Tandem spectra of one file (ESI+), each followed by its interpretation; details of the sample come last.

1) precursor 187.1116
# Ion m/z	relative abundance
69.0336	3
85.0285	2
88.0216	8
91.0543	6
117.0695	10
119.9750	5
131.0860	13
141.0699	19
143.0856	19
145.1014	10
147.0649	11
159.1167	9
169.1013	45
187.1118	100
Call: The ion is C13H15O+. Estimated probability 0.99. Retention 4.5 min.
Peak formulas, by exact mass: m/z 69.0336 C4H5O+ | m/z 91.0543 C7H7+ (C6H8O lost) | m/z 117.0695 C9H9+ (C4H6O lost) | m/z 131.0860 C10H11+ (C3H4O lost) | m/z 141.0699 C11H9+ (C2H6O lost) | m/z 143.0856 C11H11+ (C2H4O lost) | m/z 145.1014 C11H13+ (C2H2O lost) | m/z 159.1167 C12H15+ (CO lost) | m/z 169.1013 C13H13+ (H2O lost) | m/z 187.1118 C13H15O+ precursor

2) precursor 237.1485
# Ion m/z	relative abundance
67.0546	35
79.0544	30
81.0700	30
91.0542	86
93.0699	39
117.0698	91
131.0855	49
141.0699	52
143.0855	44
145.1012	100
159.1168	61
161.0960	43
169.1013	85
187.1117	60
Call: The ion is C14H21O3+. Estimated probability 1.00. Retention 4.5 min.
Peak formulas, by exact mass: m/z 67.0546 C5H7+ | m/z 79.0544 C6H7+ | m/z 81.0700 C6H9+ | m/z 91.0542 C7H7+ | m/z 93.0699 C7H9+ | m/z 117.0698 C9H9+ | m/z 131.0855 C10H11+ | m/z 141.0699 C11H9+ (C3H12O3 lost) | m/z 143.0855 C11H11+ (C3H10O3 lost) | m/z 145.1012 C11H13+ (C3H8O3 lost) | m/z 159.1168 C12H15+ (C2H6O3 lost) | m/z 161.0960 C11H13O+ (C3H8O2 lost) | m/z 169.1013 C13H13+ (CH8O3 lost) | m/z 187.1117 C13H15O+ (CH6O2 lost)

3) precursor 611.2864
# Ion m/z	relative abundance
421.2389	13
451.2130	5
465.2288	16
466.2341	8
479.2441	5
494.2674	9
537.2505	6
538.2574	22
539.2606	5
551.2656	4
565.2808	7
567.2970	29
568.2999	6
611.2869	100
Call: Ion C35H39N4O6+, likely [M+H]+ of C35H38N4O6; structure open. Likely class: Tetrapyrroles and derivatives. Estimated probability 0.95. Retention 4.5 min.
Peak formulas, by exact mass: m/z 465.2288 C29H29N4O2+ | m/z 479.2441 C30H31N4O2+ | m/z 537.2505 C32H33N4O4+ (C3H6O2 lost) | m/z 538.2574 C34H36NO5+ (CH3N3O lost) | m/z 551.2656 C33H35N4O4+ (C2H4O2 lost) | m/z 565.2808 C34H37N4O4+ (CH2O2 lost) | m/z 567.2970 C34H39N4O4+ (CO2 lost) | m/z 611.2869 C35H39N4O6+ precursor

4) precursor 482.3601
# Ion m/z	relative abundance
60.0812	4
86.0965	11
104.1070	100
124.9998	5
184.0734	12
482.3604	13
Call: [M+H]+ of LPC O-16:0, C24H52NO6P; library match, given at the level the spectrum supports. Retention 4.4 min.
Peak formulas, by exact mass: m/z 60.0812 C3H10N+ | m/z 86.0965 C5H12N+ | m/z 104.1070 C5H14NO+ | m/z 124.9998 C2H6O4P+ | m/z 184.0734 C5H15NO4P+ | m/z 482.3604 C24H53NO6P+ precursor

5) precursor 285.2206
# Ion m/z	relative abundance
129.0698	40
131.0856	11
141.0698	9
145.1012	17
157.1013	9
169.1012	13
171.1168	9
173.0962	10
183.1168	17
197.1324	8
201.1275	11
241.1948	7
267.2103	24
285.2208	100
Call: The ion is C20H29O+. Estimated probability 1.00. Retention 4.4 min.
Peak formulas, by exact mass: m/z 129.0698 C10H9+ | m/z 131.0856 C10H11+ | m/z 141.0698 C11H9+ | m/z 145.1012 C11H13+ | m/z 157.1013 C12H13+ | m/z 169.1012 C13H13+ | m/z 171.1168 C13H15+ | m/z 173.0962 C12H13O+ | m/z 183.1168 C14H15+ | m/z 197.1324 C15H17+ (C5H12O lost) | m/z 201.1275 C14H17O+ (C6H12 lost) | m/z 241.1948 C18H25+ (C2H4O lost) | m/z 267.2103 C20H27+ (H2O lost) | m/z 285.2208 C20H29O+ precursor

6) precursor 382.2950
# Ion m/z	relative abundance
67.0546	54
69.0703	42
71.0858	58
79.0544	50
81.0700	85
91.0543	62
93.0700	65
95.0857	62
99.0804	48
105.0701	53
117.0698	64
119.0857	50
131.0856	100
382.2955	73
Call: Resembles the [M+NH4]+ spectrum of 7-hydroxy-1,4a-dimethyl-9-oxo-7-propan-2-yl-2,3,4,4b,5,6,10,10a-octahydrophenanthrene-1-carboxylic acid (CC(C)C1(O)C=C2C(=O)CC3C(C)(C(=O)O)CCCC3(C)C2CC1, m/z 352.2482); the precursor differs by +C2H6. (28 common, 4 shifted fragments) Likely C22H36O4, observed as [M+NH4]+. The link is tentative. Retention 4.4 min.
Peak formulas, by exact mass: m/z 67.0546 C5H7+ | m/z 69.0703 C5H9+ | m/z 79.0544 C6H7+ | m/z 81.0700 C6H9+ | m/z 91.0543 C7H7+ | m/z 93.0700 C7H9+ | m/z 95.0857 C7H11+ | m/z 99.0804 C6H11O+ | m/z 105.0701 C8H9+ | m/z 117.0698 C9H9+ | m/z 119.0857 C9H11+ | m/z 131.0856 C10H11+ | m/z 382.2955 C22H40NO4+ precursor

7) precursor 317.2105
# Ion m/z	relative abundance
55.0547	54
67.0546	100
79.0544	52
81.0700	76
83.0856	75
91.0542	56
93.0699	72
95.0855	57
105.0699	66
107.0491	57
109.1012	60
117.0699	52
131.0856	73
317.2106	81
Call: The ion is C18H30NaO3+. This ion alone may not settle the call. Estimated probability 0.92. Retention 4.4 min.
Peak formulas, by exact mass: m/z 55.0547 C4H7+ | m/z 67.0546 C5H7+ | m/z 79.0544 C6H7+ | m/z 81.0700 C6H9+ | m/z 83.0856 C6H11+ | m/z 91.0542 C7H7+ | m/z 93.0699 C7H9+ | m/z 95.0855 C7H11+ | m/z 105.0699 C8H9+ | m/z 107.0491 C7H7O+ | m/z 109.1012 C8H13+ | m/z 117.0699 C9H9+ | m/z 131.0856 C10H11+ | m/z 317.2106 C18H30NaO3+ precursor

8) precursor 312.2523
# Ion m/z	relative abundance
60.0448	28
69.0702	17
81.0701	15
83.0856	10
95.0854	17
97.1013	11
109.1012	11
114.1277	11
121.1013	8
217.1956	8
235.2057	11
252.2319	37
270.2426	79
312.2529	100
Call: The ion is C18H34NO3+. Estimated probability 0.99. Retention 4.5 min.
Peak formulas, by exact mass: m/z 60.0448 C2H6NO+ | m/z 69.0702 C5H9+ | m/z 81.0701 C6H9+ | m/z 83.0856 C6H11+ | m/z 95.0854 C7H11+ | m/z 97.1013 C7H13+ | m/z 109.1012 C8H13+ | m/z 114.1277 C7H16N+ | m/z 121.1013 C9H13+ | m/z 217.1956 C16H25+ (C2H9NO3 lost) | m/z 235.2057 C16H27O+ (C2H7NO2 lost) | m/z 252.2319 C16H30NO+ (C2H4O2 lost) | m/z 270.2426 C16H32NO2+ (C2H2O lost) | m/z 312.2529 C18H34NO3+ precursor

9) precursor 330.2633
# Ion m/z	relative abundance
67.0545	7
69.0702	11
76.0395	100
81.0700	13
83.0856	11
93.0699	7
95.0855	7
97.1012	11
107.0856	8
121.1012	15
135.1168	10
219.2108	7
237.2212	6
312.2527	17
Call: Putatively 3-hydroxyhexadecanoyl glycine (C18H35NO4, [M+H]+): C(C(=O)NCC(=O)O)C(O)CCCCCCCCCCCCC Chain isomers are possible. Retention 4.5 min.
Peak formulas, by exact mass: m/z 67.0545 C5H7+ | m/z 69.0702 C5H9+ | m/z 76.0395 C2H6NO2+ | m/z 81.0700 C6H9+ | m/z 83.0856 C6H11+ | m/z 93.0699 C7H9+ | m/z 95.0855 C7H11+ | m/z 97.1012 C7H13+ | m/z 107.0856 C8H11+ | m/z 121.1012 C9H13+ | m/z 135.1168 C10H15+ | m/z 219.2108 C16H27+ | m/z 237.2212 C16H29O+ (C2H7NO3 lost) | m/z 312.2527 C18H34NO3+ (H2O lost)

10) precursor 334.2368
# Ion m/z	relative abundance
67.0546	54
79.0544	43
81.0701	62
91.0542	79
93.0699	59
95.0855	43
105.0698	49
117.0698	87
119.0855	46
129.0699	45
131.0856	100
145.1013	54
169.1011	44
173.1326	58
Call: Ion C20H32NO3+, likely [M+NH4]+ of C20H28O3; structure open. Estimated probability 0.83. Retention 4.4 min.
Peak formulas, by exact mass: m/z 67.0546 C5H7+ | m/z 79.0544 C6H7+ | m/z 81.0701 C6H9+ | m/z 91.0542 C7H7+ | m/z 93.0699 C7H9+ | m/z 95.0855 C7H11+ | m/z 105.0698 C8H9+ | m/z 117.0698 C9H9+ | m/z 119.0855 C9H11+ | m/z 129.0699 C10H9+ | m/z 131.0856 C10H11+ | m/z 145.1013 C11H13+ | m/z 169.1011 C13H13+ | m/z 173.1326 C13H17+

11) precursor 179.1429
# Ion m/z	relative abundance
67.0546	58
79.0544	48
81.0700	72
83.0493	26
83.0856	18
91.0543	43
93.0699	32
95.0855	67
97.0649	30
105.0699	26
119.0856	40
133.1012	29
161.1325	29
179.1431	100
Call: The ion is C12H19O+. Estimated probability 1.00. Retention 4.5 min.
Peak formulas, by exact mass: m/z 67.0546 C5H7+ | m/z 79.0544 C6H7+ | m/z 81.0700 C6H9+ (C6H10O lost) | m/z 83.0493 C5H7O+ (C7H12 lost) | m/z 83.0856 C6H11+ (C6H8O lost) | m/z 91.0543 C7H7+ (C5H12O lost) | m/z 93.0699 C7H9+ (C5H10O lost) | m/z 95.0855 C7H11+ (C5H8O lost) | m/z 97.0649 C6H9O+ (C6H10 lost) | m/z 105.0699 C8H9+ (C4H10O lost) | m/z 119.0856 C9H11+ (C3H8O lost) | m/z 133.1012 C10H13+ (C2H6O lost) | m/z 161.1325 C12H17+ (H2O lost) | m/z 179.1431 C12H19O+ precursor

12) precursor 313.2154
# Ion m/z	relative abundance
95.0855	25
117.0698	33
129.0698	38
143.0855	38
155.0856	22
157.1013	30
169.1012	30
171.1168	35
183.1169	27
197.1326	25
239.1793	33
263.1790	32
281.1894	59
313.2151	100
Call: The ion is C21H29O2+. Estimated probability 1.00. Retention 4.4 min.
Peak formulas, by exact mass: m/z 95.0855 C7H11+ | m/z 117.0698 C9H9+ | m/z 129.0698 C10H9+ | m/z 143.0855 C11H11+ | m/z 155.0856 C12H11+ | m/z 157.1013 C12H13+ | m/z 169.1012 C13H13+ | m/z 171.1168 C13H15+ | m/z 183.1169 C14H15+ | m/z 197.1326 C15H17+ | m/z 239.1793 C18H23+ (C3H6O2 lost) | m/z 263.1790 C20H23+ (CH6O2 lost) | m/z 281.1894 C20H25O+ (CH4O lost) | m/z 313.2151 C21H29O2+ precursor

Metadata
Source given for the study: environmental samples
Acquired on: Q Exactive
Preparation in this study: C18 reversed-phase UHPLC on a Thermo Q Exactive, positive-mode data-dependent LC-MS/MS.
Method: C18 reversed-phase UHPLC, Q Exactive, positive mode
Project: EMP 500 Metabolomics
Accession: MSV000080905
